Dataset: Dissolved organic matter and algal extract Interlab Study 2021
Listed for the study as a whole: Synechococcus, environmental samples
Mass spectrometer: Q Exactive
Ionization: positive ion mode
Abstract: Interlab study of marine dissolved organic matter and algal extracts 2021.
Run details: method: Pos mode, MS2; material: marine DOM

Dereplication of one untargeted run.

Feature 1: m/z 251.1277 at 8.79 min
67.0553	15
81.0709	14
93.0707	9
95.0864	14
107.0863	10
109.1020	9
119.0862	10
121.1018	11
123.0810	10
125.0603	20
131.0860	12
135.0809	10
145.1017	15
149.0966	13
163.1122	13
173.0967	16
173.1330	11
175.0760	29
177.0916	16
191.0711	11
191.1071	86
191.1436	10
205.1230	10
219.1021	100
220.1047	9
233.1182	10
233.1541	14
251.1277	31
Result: Composition C14H19O4+; not identified further. Confidence 1.00.
Peak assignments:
67.0553 C5H7+
81.0709 C6H9+
93.0707 C7H9+
95.0864 C7H11+
107.0863 C8H11+
109.1020 C8H13+
119.0862 C9H11+
125.0603 C7H9O2+
131.0860 C10H11+
149.0966 C10H13O+
163.1122 C11H15O+ (loss of C3H4O3)
173.0967 C12H13O+ (loss of C2H6O3)
173.1330 C13H17+ (loss of CH2O4)
175.0760 C11H11O2+ (loss of C3H8O2)
177.0916 C11H13O2+ (loss of C3H6O2)
191.0711 C11H11O3+ (loss of C3H8O)
191.1071 C12H15O2+ (loss of C2H4O2)
205.1230 C13H17O2+ (loss of CH2O2)
219.1021 C13H15O3+ (loss of CH4O)
233.1182 C14H17O3+ (loss of H2O)
251.1277 C14H19O4+ (precursor)

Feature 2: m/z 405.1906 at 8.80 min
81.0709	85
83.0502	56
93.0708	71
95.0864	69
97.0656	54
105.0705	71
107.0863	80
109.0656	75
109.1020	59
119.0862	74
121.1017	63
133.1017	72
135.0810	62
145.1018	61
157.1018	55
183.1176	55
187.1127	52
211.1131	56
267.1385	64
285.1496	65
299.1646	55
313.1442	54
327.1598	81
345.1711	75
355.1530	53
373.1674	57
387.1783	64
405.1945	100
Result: Ion C22H29O7+, likely [M+H]+ of C22H28O7; structure open. Confidence 0.81.
Peak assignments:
81.0709 C6H9+
83.0502 C5H7O+
93.0708 C7H9+
95.0864 C7H11+
97.0656 C6H9O+
105.0705 C8H9+
107.0863 C8H11+
109.0656 C7H9O+
109.1020 C8H13+
119.0862 C9H11+
157.1018 C12H13+
183.1176 C14H15+
187.1127 C13H15O+
211.1131 C15H15O+
267.1385 C18H19O2+
285.1496 C18H21O3+
299.1646 C19H23O3+
313.1442 C19H21O4+ (loss of C3H8O3)
327.1598 C20H23O4+ (loss of C2H6O3)
345.1711 C20H25O5+ (loss of C2H4O2)
373.1674 C21H25O6+ (loss of CH4O)
405.1945 C22H29O7+ (precursor)

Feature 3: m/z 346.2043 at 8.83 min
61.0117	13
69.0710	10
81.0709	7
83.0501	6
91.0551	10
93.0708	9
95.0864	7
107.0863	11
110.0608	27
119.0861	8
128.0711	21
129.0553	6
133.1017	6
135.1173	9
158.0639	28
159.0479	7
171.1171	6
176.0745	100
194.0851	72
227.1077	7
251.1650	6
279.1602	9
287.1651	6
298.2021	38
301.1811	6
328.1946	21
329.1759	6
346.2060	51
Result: Ion formula probably C17H32NO4S+. Confidence 0.87.
Peak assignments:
61.0117 C2H5S+
69.0710 C5H9+
81.0709 C6H9+
83.0501 C5H7O+
91.0551 C7H7+
93.0708 C7H9+
95.0864 C7H11+
107.0863 C8H11+
110.0608 C6H8NO+
119.0861 C9H11+
128.0711 C6H10NO2+
129.0553 C6H9O3+
135.1173 C10H15+
158.0639 C7H12NOS+
159.0479 C7H11O2S+
171.1171 C13H15+
176.0745 C7H14NO2S+
194.0851 C7H16NO3S+
251.1650 C15H23O3+ (loss of C2H9NOS)
298.2021 C16H28NO4+ (loss of CH4S)
328.1946 C17H30NO3S+ (loss of H2O)
346.2060 C17H32NO4S+ (precursor)

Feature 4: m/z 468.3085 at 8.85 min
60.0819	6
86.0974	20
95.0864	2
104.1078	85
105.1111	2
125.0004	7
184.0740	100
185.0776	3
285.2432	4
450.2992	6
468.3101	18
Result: Lipid: LPC 14:0 (C22H46NO7P, [M+H]+). Branching and the place of the chain on the backbone are not determined.
Peak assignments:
60.0819 C3H10N+
86.0974 C5H12N+
104.1078 C5H14NO+
125.0004 C2H6O4P+
184.0740 C5H15NO4P+
450.2992 C22H45NO6P+ (loss of H2O)
468.3101 C22H47NO7P+ (precursor)

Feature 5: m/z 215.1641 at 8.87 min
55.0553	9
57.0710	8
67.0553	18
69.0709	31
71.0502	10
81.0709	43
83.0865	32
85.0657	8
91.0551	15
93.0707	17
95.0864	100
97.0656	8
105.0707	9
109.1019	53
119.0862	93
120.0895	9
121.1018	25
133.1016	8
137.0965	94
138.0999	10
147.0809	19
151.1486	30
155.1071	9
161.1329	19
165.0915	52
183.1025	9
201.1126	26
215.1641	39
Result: Ion C12H23O3+, likely [M+H]+ of C12H22O3; structure open. Confidence 0.99.
Peak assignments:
55.0553 C4H7+
57.0710 C4H9+
67.0553 C5H7+
69.0709 C5H9+
71.0502 C4H7O+
81.0709 C6H9+
83.0865 C6H11+
85.0657 C5H9O+
91.0551 C7H7+
93.0707 C7H9+
95.0864 C7H11+
97.0656 C6H9O+
105.0707 C8H9+
109.1019 C8H13+
119.0862 C9H11+ (loss of C3H12O3)
137.0965 C9H13O+ (loss of C3H10O2)
151.1486 C11H19+ (loss of CH2O2 + H2O)
155.1071 C9H15O2+ (loss of C3H8O)
161.1329 C12H17+ (loss of 3 H2O)
215.1641 C12H23O3+ (precursor)

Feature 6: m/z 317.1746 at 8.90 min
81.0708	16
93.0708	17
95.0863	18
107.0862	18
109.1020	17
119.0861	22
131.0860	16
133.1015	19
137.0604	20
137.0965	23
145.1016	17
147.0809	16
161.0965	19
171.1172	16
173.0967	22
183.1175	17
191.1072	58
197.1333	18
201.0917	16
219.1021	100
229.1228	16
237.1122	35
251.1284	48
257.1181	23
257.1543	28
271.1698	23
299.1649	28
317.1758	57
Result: Composition C19H25O4+; not identified further. Confidence 0.99.
Peak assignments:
81.0708 C6H9+
93.0708 C7H9+
95.0863 C7H11+
107.0862 C8H11+
109.1020 C8H13+
119.0861 C9H11+
131.0860 C10H11+
137.0604 C8H9O2+
137.0965 C9H13O+
147.0809 C10H11O+
161.0965 C11H13O+
171.1172 C13H15+
173.0967 C12H13O+
183.1175 C14H15+
191.1072 C12H15O2+
197.1333 C15H17+
201.0917 C13H13O2+
219.1021 C13H15O3+ (loss of C6H10O)
229.1228 C15H17O2+ (loss of C4H8O2)
237.1122 C13H17O4+ (loss of C6H8)
251.1284 C14H19O4+ (loss of C5H6)
257.1181 C16H17O3+ (loss of C3H8O)
257.1543 C17H21O2+ (loss of C2H4O2)
271.1698 C18H23O2+ (loss of CH2O2)
299.1649 C19H23O3+ (loss of H2O)
317.1758 C19H25O4+ (precursor)

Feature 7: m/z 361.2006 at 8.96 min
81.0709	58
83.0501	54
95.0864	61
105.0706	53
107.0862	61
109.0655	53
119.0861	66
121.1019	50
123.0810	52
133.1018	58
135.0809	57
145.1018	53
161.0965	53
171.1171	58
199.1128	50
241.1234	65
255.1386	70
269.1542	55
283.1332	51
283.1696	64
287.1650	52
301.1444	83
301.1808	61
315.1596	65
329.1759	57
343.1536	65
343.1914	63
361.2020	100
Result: Composition C21H29O5+; not identified further. Confidence 0.99.
Peak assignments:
81.0709 C6H9+
83.0501 C5H7O+
95.0864 C7H11+
105.0706 C8H9+
107.0862 C8H11+
109.0655 C7H9O+
119.0861 C9H11+
161.0965 C11H13O+
171.1171 C13H15+
199.1128 C14H15O+
241.1234 C16H17O2+
255.1386 C17H19O2+
269.1542 C18H21O2+ (loss of C3H8O3)
283.1332 C18H19O3+ (loss of C3H10O2)
283.1696 C19H23O2+ (loss of C2H6O3)
287.1650 C18H23O3+ (loss of C3H6O2)
301.1444 C18H21O4+ (loss of C3H8O)
301.1808 C19H25O3+ (loss of C2H4O2)
315.1596 C19H23O4+ (loss of C2H6O)
329.1759 C20H25O4+ (loss of CH4O)
343.1914 C21H27O4+ (loss of H2O)
361.2020 C21H29O5+ (precursor)

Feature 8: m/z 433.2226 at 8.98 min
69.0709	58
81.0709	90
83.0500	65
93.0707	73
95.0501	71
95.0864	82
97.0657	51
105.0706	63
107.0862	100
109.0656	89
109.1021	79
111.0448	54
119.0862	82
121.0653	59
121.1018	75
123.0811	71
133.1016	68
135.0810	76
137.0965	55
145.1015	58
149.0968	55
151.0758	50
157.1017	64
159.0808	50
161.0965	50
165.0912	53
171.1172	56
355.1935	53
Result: Composition C24H33O7+; not identified further. Confidence 1.00.
Peak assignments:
69.0709 C5H9+
81.0709 C6H9+
83.0500 C5H7O+
93.0707 C7H9+
95.0501 C6H7O+
95.0864 C7H11+
97.0657 C6H9O+
105.0706 C8H9+
107.0862 C8H11+
109.0656 C7H9O+
109.1021 C8H13+
111.0448 C6H7O2+
119.0862 C9H11+
121.0653 C8H9O+
137.0965 C9H13O+
149.0968 C10H13O+
151.0758 C9H11O2+
157.1017 C12H13+
159.0808 C11H11O+
161.0965 C11H13O+
165.0912 C10H13O2+
171.1172 C13H15+
355.1935 C22H27O4+ (loss of C2H6O3)

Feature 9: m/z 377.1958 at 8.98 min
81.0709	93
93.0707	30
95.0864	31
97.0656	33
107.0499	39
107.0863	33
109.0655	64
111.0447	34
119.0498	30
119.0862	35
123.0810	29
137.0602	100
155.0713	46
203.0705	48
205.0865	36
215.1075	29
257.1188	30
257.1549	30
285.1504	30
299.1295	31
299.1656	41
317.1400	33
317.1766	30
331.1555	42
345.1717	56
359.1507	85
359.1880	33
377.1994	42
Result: Composition C21H29O6+; not identified further. Confidence 1.00.
Peak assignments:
81.0709 C6H9+
93.0707 C7H9+
95.0864 C7H11+
97.0656 C6H9O+
107.0499 C7H7O+
107.0863 C8H11+
109.0655 C7H9O+
111.0447 C6H7O2+
119.0498 C8H7O+
119.0862 C9H11+
137.0602 C8H9O2+
155.0713 C8H11O3+
203.0705 C12H11O3+
205.0865 C12H13O3+
215.1075 C14H15O2+
257.1188 C16H17O3+
257.1549 C17H21O2+
285.1504 C18H21O3+ (loss of C3H8O3)
299.1295 C18H19O4+ (loss of C3H10O2)
299.1656 C19H23O3+ (loss of C2H6O3)
317.1400 C18H21O5+ (loss of C3H8O)
317.1766 C19H25O4+ (loss of C2H4O2)
331.1555 C19H23O5+ (loss of C2H6O)
345.1717 C20H25O5+ (loss of CH4O)
359.1880 C21H27O5+ (loss of H2O)
377.1994 C21H29O6+ (precursor)

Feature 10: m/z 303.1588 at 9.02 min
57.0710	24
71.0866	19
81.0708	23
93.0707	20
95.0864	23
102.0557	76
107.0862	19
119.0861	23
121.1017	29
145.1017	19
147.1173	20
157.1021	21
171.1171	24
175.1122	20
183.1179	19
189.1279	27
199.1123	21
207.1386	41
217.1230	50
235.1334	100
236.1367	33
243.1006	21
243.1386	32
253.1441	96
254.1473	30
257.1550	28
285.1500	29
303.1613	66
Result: Composition C18H23O4+; not identified further. Confidence 1.00.
Peak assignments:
57.0710 C4H9+
71.0866 C5H11+
81.0708 C6H9+
93.0707 C7H9+
95.0864 C7H11+
107.0862 C8H11+
119.0861 C9H11+
147.1173 C11H15+
157.1021 C12H13+
171.1171 C13H15+
175.1122 C12H15O+
183.1179 C14H15+
189.1279 C13H17O+
199.1123 C14H15O+
207.1386 C13H19O2+ (loss of C5H4O2)
217.1230 C14H17O2+ (loss of C4H6O2)
235.1334 C14H19O3+ (loss of C4H4O)
243.1386 C16H19O2+ (loss of C2H4O2)
253.1441 C14H21O4+ (loss of C4H2)
257.1550 C17H21O2+ (loss of CH2O2)
285.1500 C18H21O3+ (loss of H2O)
303.1613 C18H23O4+ (precursor)

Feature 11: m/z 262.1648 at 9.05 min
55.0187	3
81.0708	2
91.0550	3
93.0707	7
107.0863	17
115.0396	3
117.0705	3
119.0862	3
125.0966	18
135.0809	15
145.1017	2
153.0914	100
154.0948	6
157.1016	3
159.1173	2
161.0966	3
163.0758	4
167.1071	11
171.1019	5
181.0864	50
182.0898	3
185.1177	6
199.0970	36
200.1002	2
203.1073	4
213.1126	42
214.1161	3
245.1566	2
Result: Ion C12H24NO5+, likely [M+NH4]+ of C12H20O5; structure open. Confidence 0.98.
Structure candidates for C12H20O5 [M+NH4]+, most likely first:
dimethyl 4-oxodecanedioate, COC(=O)CCCCCC(=O)CCC(=O)OC, p=42%
dimethyl 5-oxodecanedioate, COC(=O)CCCCC(=O)CCCC(=O)OC, p=4%
none of these, p=54%
Peak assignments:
93.0707 C7H9+
107.0863 C8H11+
125.0966 C8H13O+
153.0914 C9H13O2+
167.1071 C10H15O2+ (loss of C2H9NO3)
171.1019 C9H15O3+ (loss of C3H9NO2)
181.0864 C10H13O3+ (loss of C2H11NO2)
185.1177 C10H17O3+ (loss of C2H7NO2)
199.0970 C10H15O4+ (loss of C2H9NO)
213.1126 C11H17O4+ (loss of CH7NO)

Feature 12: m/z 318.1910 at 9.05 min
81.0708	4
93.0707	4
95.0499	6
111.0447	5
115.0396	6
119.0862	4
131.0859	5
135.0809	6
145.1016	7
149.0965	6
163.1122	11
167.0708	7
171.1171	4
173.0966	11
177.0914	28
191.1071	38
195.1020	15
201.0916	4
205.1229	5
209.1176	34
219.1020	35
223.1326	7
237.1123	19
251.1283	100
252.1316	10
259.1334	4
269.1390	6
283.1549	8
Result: Ion C15H28NO6+, likely [M+NH4]+ of C15H24O6; structure open. Confidence 0.98.
Peak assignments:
95.0499 C6H7O+
111.0447 C6H7O2+
115.0396 C5H7O3+
131.0859 C10H11+
149.0965 C10H13O+
163.1122 C11H15O+
167.0708 C9H11O3+
173.0966 C12H13O+
191.1071 C12H15O2+
201.0916 C13H13O2+
205.1229 C13H17O2+
209.1176 C12H17O3+
219.1020 C13H15O3+ (loss of C2H13NO3)
237.1123 C13H17O4+ (loss of C2H11NO2)
251.1283 C14H19O4+ (loss of CH9NO2)
269.1390 C14H21O5+ (loss of CH7NO)
283.1549 C15H23O5+ (loss of H2O + NH3)

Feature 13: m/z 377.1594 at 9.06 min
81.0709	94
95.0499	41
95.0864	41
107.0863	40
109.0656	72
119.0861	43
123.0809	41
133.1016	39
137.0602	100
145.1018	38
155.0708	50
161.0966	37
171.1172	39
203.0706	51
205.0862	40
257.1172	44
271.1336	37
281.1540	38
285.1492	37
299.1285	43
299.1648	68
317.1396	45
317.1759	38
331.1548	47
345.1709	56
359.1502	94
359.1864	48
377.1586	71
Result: Unknown.

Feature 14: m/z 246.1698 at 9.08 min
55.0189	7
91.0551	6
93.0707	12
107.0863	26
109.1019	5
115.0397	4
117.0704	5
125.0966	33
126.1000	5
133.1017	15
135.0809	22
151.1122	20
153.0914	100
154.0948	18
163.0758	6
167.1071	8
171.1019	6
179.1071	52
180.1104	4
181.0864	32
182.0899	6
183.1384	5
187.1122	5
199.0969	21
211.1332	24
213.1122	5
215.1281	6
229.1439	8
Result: Ion C12H24NO4+, likely [M+NH4]+ of C12H20O4; structure open. Confidence 0.99.
Peak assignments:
55.0189 C3H3O+
91.0551 C7H7+
93.0707 C7H9+
107.0863 C8H11+
109.1019 C8H13+
115.0397 C5H7O3+
117.0704 C9H9+
125.0966 C8H13O+
151.1122 C10H15O+ (loss of C2H9NO3)
153.0914 C9H13O2+ (loss of C3H11NO2)
167.1071 C10H15O2+ (loss of C2H9NO2)
171.1019 C9H15O3+ (loss of C3H9NO)
179.1071 C11H15O2+ (loss of CH9NO2)
183.1384 C11H19O2+ (loss of CH5NO2)
211.1332 C12H19O3+ (loss of H2O + NH3)
215.1281 C11H19O4+ (loss of CH5N)
229.1439 C12H21O4+ (loss of NH3)

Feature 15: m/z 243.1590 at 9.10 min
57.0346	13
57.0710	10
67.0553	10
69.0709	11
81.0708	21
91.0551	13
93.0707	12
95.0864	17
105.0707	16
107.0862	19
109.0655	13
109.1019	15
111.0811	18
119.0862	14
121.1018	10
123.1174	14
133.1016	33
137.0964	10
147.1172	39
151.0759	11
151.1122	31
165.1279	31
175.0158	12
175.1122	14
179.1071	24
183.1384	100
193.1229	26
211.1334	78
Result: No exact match. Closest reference: Methyl jasmonate, CCC=CCC1C(=O)CCC1CC(=O)OC ([M+H]+ 225.1485), shifted by +18.0106 (+H2O). That gives C13H23O4+. The scaffold is a hypothesis.
Peak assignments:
57.0346 C3H5O+
57.0710 C4H9+
67.0553 C5H7+
69.0709 C5H9+
81.0708 C6H9+
91.0551 C7H7+
93.0707 C7H9+
95.0864 C7H11+
105.0707 C8H9+
107.0862 C8H11+
109.0655 C7H9O+
109.1019 C8H13+
111.0811 C7H11O+
119.0862 C9H11+
123.1174 C9H15+
137.0964 C9H13O+
147.1172 C11H15+ (loss of C2H8O4)
151.1122 C10H15O+ (loss of C3H8O3)
165.1279 C11H17O+ (loss of C2H6O3)
175.1122 C12H15O+ (loss of CH8O3)
183.1384 C11H19O2+ (loss of C2H4O2)
193.1229 C12H17O2+ (loss of CH6O2)
211.1334 C12H19O3+ (loss of CH4O)

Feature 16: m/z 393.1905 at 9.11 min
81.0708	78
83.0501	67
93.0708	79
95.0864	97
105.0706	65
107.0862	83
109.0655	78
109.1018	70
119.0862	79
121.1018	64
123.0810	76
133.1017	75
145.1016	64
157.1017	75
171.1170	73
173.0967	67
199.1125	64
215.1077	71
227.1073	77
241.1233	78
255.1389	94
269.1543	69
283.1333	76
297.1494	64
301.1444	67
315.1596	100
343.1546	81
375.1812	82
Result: Ion C21H29O7+, likely [M+H]+ of C21H28O7; structure open. Confidence 0.86.
Peak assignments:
81.0708 C6H9+
83.0501 C5H7O+
93.0708 C7H9+
95.0864 C7H11+
105.0706 C8H9+
107.0862 C8H11+
109.0655 C7H9O+
109.1018 C8H13+
119.0862 C9H11+
157.1017 C12H13+
171.1170 C13H15+
173.0967 C12H13O+
199.1125 C14H15O+
215.1077 C14H15O2+
227.1073 C15H15O2+
241.1233 C16H17O2+
255.1389 C17H19O2+
269.1543 C18H21O2+
283.1333 C18H19O3+
297.1494 C19H21O3+ (loss of C2H8O4)
301.1444 C18H21O4+ (loss of C3H8O3)
315.1596 C19H23O4+ (loss of C2H6O3)
343.1546 C20H23O5+ (loss of CH6O2)
375.1812 C21H27O6+ (loss of H2O)

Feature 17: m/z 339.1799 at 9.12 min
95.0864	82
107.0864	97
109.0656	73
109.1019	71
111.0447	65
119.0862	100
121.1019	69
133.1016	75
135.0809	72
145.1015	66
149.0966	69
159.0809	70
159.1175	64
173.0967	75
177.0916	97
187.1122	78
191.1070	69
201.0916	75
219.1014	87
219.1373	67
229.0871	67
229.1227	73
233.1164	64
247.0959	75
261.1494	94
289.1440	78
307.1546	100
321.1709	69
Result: Composition C18H27O6+; not identified further. Confidence 1.00.
Peak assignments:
95.0864 C7H11+
107.0864 C8H11+
109.0656 C7H9O+
109.1019 C8H13+
111.0447 C6H7O2+
119.0862 C9H11+
149.0966 C10H13O+
159.0809 C11H11O+
159.1175 C12H15+
173.0967 C12H13O+
177.0916 C11H13O2+
187.1122 C13H15O+
191.1070 C12H15O2+
229.1227 C15H17O2+
261.1494 C16H21O3+ (loss of C2H6O3)
289.1440 C17H21O4+ (loss of CH6O2)
307.1546 C17H23O5+ (loss of CH4O)
321.1709 C18H25O5+ (loss of H2O)

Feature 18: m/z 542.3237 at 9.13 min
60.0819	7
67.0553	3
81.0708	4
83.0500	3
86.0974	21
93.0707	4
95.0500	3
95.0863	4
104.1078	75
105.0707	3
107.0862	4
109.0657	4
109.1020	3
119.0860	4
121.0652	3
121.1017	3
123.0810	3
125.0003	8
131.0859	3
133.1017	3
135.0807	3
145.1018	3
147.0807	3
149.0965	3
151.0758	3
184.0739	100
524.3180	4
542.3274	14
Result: LPC 20:5, C28H48NO7P, [M+H]+; lysophosphatidylcholine by its class-specific fragments.
Peak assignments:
60.0819 C3H10N+
86.0974 C5H12N+
95.0863 C7H11+
104.1078 C5H14NO+
107.0862 C8H11+
119.0860 C9H11+
125.0003 C2H6O4P+
184.0739 C5H15NO4P+
524.3180 C28H47NO6P+ (loss of H2O)
542.3274 C28H49NO7P+ (precursor)

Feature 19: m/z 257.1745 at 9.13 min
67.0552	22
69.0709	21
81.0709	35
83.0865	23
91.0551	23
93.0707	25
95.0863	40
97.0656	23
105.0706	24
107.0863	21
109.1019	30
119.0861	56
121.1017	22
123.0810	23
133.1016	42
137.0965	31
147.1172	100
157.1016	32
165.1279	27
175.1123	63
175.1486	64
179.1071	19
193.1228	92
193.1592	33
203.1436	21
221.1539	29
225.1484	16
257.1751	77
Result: Ion C14H25O4+, likely [M+H]+ of C14H24O4; structure open. Confidence 0.80.
Peak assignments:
67.0552 C5H7+
69.0709 C5H9+
81.0709 C6H9+
83.0865 C6H11+
91.0551 C7H7+
93.0707 C7H9+
95.0863 C7H11+
97.0656 C6H9O+
105.0706 C8H9+
107.0863 C8H11+
109.1019 C8H13+
119.0861 C9H11+
137.0965 C9H13O+
147.1172 C11H15+
157.1016 C12H13+
165.1279 C11H17O+ (loss of C3H8O3)
175.1123 C12H15O+ (loss of C2H10O3)
175.1486 C13H19+ (loss of CH6O4)
179.1071 C11H15O2+ (loss of C3H10O2)
193.1228 C12H17O2+ (loss of C2H8O2)
193.1592 C13H21O+ (loss of CH2O2 + H2O)
203.1436 C14H19O+ (loss of 3 H2O)
221.1539 C14H21O2+ (loss of 2 H2O)
257.1751 C14H25O4+ (precursor)

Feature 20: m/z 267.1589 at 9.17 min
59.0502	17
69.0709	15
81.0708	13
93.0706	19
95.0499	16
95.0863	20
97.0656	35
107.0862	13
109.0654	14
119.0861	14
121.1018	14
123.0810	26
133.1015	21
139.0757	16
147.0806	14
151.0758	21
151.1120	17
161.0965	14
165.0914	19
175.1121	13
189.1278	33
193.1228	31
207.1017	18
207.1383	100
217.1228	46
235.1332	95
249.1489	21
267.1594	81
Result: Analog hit: Methyl jasmonate | CCC=CCC1C(=O)CCC1CC(=O)OC | [M+H]+ | delta +42.0106 | +C2H2O. That gives C15H22O4 ([M+H]+). The link is tentative.
Peak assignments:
69.0709 C5H9+
81.0708 C6H9+
93.0706 C7H9+
95.0499 C6H7O+
95.0863 C7H11+
97.0656 C6H9O+
107.0862 C8H11+
109.0654 C7H9O+
119.0861 C9H11+
139.0757 C8H11O2+
147.0806 C10H11O+
151.0758 C9H11O2+
151.1120 C10H15O+
161.0965 C11H13O+
165.0914 C10H13O2+
175.1121 C12H15O+ (loss of C3H8O3)
189.1278 C13H17O+ (loss of C2H6O3)
193.1228 C12H17O2+ (loss of C3H6O2)
207.1017 C12H15O3+ (loss of C3H8O)
207.1383 C13H19O2+ (loss of C2H4O2)
217.1228 C14H17O2+ (loss of CH6O2)
235.1332 C14H19O3+ (loss of CH4O)
249.1489 C15H21O3+ (loss of H2O)
267.1594 C15H23O4+ (precursor)
